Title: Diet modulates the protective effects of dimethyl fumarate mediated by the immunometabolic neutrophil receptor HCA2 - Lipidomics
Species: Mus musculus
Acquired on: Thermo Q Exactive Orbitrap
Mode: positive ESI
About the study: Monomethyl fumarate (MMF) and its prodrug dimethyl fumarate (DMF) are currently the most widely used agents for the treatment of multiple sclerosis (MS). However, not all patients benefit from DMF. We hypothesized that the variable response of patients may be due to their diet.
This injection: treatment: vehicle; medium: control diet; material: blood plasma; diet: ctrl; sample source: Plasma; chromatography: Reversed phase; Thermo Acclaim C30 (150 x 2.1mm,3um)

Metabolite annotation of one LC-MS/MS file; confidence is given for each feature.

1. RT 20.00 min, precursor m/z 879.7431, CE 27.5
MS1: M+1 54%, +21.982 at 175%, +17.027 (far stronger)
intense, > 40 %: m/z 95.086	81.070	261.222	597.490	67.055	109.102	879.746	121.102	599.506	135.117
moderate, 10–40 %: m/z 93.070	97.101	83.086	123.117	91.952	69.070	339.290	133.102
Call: C57H99O6+; most likely C57H98O6 as [M+H]+. No structure assigned. Class: Glycerolipids.

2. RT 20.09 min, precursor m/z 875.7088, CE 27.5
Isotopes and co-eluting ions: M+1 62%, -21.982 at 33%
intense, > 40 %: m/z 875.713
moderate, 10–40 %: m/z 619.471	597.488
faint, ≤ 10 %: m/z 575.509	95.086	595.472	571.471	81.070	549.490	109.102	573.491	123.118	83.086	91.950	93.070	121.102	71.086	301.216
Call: C55H96NaO6+; most likely C55H96O6 as [M+Na]+. No structure assigned. Class: Glycerolipids.

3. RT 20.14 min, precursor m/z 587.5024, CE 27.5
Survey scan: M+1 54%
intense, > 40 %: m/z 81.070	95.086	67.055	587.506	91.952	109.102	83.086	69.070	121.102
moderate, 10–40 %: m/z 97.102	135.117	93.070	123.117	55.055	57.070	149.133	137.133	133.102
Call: Ion formula probably C38H67O4+.

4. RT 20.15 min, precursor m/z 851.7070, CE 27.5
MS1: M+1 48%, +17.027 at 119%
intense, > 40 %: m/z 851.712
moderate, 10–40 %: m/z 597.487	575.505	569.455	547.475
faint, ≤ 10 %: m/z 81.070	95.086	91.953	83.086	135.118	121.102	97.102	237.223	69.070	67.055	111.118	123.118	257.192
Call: C53H96NaO6+; most likely C53H96O6 as [M+Na]+. No structure assigned. Class: Glycerolipids.

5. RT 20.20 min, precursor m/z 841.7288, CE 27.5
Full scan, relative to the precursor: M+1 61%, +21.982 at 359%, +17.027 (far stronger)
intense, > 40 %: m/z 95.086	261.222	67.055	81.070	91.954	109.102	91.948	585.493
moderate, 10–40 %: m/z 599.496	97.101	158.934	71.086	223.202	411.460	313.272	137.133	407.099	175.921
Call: The ion is C54H97O6+.

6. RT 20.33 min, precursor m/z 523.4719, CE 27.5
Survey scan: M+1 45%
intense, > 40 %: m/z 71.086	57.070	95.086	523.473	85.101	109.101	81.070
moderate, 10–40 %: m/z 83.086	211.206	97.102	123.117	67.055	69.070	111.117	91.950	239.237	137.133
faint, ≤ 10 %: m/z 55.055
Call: The ion is C33H63O4+.

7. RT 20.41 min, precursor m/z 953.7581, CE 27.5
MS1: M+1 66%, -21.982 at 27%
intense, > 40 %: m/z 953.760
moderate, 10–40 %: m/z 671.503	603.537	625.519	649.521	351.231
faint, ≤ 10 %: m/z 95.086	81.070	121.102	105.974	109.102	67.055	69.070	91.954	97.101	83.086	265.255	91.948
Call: Ion formula probably C61H102NaO6+.

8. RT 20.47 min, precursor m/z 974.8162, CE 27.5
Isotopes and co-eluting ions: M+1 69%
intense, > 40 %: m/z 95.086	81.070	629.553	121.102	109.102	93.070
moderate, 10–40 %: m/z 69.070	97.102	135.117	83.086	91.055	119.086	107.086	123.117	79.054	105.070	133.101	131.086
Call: Ion formula probably C63H108NO6+.

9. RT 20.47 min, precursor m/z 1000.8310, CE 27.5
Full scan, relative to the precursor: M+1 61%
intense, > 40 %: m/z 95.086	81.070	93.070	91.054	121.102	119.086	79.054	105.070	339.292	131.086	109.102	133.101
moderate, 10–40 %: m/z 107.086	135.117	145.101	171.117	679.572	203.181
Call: Assigned ions: 95.086 C7H11+, 93.070 C7H9+, 81.070 C6H9+. The ion is C65H110NO6+. Class: Glycerolipids.

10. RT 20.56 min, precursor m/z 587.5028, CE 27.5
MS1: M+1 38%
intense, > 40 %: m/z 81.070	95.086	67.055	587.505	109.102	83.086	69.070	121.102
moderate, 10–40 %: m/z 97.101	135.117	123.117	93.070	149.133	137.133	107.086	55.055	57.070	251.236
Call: Ion formula probably C38H67O4+.

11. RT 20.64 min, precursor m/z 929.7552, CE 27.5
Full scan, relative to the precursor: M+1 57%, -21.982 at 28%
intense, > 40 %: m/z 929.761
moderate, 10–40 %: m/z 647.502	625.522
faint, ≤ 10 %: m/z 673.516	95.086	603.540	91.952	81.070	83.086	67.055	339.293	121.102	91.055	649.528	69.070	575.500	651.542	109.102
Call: Ion formula probably C59H102NaO6+.

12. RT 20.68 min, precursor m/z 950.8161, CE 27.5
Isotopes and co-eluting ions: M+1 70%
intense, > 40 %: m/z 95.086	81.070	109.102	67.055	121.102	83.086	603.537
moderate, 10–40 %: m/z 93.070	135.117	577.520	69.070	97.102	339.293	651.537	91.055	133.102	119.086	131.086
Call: The ion is C61H108NO6+. Class: Glycerolipids.

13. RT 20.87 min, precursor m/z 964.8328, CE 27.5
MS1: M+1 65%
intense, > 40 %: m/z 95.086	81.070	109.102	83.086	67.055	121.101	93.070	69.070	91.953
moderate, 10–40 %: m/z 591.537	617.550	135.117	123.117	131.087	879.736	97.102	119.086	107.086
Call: Peaks explained: 121.101 C9H13+, 109.102 C8H13+, 95.086 C7H11+, 83.086 C6H11+, 81.070 C6H9+, 67.055 C5H7+. The ion is C62H110NO6+.

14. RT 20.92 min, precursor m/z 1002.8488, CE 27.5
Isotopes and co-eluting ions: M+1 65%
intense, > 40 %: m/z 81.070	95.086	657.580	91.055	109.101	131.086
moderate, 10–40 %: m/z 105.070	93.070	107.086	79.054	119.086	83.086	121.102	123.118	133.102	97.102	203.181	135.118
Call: C65H112NO6+; most likely C65H108O6 as [M+NH4]+. No structure assigned. Class: Glycerolipids.

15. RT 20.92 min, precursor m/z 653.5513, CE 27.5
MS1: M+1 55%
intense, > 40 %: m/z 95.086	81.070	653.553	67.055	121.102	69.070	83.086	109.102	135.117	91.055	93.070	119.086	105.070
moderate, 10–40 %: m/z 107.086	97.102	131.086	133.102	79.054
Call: The ion is C43H73O4+.

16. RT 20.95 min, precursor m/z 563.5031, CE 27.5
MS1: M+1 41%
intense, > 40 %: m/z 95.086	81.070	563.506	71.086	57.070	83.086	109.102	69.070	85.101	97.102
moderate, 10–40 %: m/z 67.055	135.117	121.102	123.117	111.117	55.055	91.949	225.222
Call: Main product ions: 109.102 C8H13+, 95.086 C7H11+, 83.086 C6H11+, 81.070 C6H9+, 71.086 C5H11+, 57.070 C4H9+. The ion is C36H67O4+. Class: Glycerolipids.

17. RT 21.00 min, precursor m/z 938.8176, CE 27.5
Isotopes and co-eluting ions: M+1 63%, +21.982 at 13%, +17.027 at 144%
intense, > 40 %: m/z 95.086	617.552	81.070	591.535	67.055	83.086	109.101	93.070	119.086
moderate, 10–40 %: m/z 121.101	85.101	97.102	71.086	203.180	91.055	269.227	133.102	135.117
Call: Assigned ions: 617.552 C40H73O4+, 591.535 C38H71O4+, 95.086 C7H11+, 83.086 C6H11+, 81.070 C6H9+, 67.055 C5H7+. [M+NH4]+ of TG 57:6, C60H104O6 (rule-based lipid annotation).

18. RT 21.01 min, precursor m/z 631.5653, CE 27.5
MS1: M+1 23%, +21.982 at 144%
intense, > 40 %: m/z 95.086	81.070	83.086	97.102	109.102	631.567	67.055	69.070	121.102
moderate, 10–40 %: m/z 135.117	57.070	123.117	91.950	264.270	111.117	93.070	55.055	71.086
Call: C41H75O4+; most likely C41H76O5 as [M+H-H2O]+. No structure assigned. Class: Glycerolipids.

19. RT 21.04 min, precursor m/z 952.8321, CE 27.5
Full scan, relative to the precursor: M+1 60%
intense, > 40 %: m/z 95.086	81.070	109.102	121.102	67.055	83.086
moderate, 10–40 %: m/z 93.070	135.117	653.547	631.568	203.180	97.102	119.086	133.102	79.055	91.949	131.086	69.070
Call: Fragments: 95.086 C7H11+, 81.070 C6H9+. The ion is C61H110NO6+.

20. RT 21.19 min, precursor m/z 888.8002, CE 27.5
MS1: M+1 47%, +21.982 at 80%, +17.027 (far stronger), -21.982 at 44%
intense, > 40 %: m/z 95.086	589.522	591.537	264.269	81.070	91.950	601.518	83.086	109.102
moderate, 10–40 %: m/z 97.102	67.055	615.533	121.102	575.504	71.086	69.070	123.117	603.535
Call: The ion is C56H106NO6+. Class: Glycerolipids.

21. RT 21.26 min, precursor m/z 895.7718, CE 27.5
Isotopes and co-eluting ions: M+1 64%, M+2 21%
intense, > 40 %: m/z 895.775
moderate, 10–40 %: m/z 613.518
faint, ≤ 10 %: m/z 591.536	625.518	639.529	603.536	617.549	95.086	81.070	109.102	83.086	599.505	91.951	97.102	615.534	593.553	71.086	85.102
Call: Ion formula probably C56H104NaO6+.

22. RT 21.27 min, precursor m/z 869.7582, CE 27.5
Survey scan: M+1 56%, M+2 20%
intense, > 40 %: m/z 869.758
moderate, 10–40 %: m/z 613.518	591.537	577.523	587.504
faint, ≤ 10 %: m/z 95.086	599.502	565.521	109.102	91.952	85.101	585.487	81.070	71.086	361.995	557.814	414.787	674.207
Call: C54H102NaO6+; most likely C54H102O6 as [M+Na]+. No structure assigned. Class: Glycerolipids.

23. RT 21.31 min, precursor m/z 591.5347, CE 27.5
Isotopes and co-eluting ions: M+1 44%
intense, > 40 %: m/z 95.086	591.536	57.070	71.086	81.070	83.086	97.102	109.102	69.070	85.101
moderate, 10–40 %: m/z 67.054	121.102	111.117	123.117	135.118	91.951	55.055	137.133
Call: The ion is C38H71O4+. Class: Glycerolipids.

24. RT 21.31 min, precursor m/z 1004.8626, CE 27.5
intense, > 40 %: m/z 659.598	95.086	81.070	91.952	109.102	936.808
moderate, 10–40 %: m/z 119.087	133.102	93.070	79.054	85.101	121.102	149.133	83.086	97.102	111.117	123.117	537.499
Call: The ion is C65H114NO6+. Class: Glycerolipids.

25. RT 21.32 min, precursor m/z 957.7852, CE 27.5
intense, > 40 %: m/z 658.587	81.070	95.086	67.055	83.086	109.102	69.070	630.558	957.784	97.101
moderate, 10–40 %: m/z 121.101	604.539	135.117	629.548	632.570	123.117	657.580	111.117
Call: Ion formula probably C61H106NaO6+.

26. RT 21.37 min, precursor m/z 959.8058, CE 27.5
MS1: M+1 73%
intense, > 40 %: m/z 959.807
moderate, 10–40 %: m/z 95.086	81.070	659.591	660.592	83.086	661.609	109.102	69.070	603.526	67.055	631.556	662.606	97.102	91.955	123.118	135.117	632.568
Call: Ion formula probably C61H108NaO6+.

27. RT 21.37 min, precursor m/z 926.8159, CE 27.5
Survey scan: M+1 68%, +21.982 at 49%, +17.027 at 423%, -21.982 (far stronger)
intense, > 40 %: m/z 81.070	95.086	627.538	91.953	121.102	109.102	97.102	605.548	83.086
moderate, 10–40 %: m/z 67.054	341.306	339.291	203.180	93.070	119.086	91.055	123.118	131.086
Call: The ion is C59H108NO6+. Class: Glycerolipids.

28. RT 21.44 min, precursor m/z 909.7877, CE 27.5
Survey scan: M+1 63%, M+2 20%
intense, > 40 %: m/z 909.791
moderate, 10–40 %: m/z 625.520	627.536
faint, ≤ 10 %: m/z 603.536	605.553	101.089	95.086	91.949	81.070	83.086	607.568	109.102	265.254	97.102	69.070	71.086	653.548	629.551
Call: Peaks explained: 625.520 C39H70NaO4+, 95.086 C7H11+, 83.086 C6H11+, 81.070 C6H9+. C57H106NaO6+; most likely C57H106O6 as [M+Na]+. No structure assigned. Class: Glycerolipids.

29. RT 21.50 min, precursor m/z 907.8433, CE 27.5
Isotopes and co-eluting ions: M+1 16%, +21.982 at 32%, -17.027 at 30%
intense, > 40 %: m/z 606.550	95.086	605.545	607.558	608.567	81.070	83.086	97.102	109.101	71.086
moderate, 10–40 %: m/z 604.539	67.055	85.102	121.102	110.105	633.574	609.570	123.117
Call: The ion is C56H111N2O6+. Another ion of the same compound would help confirm this.
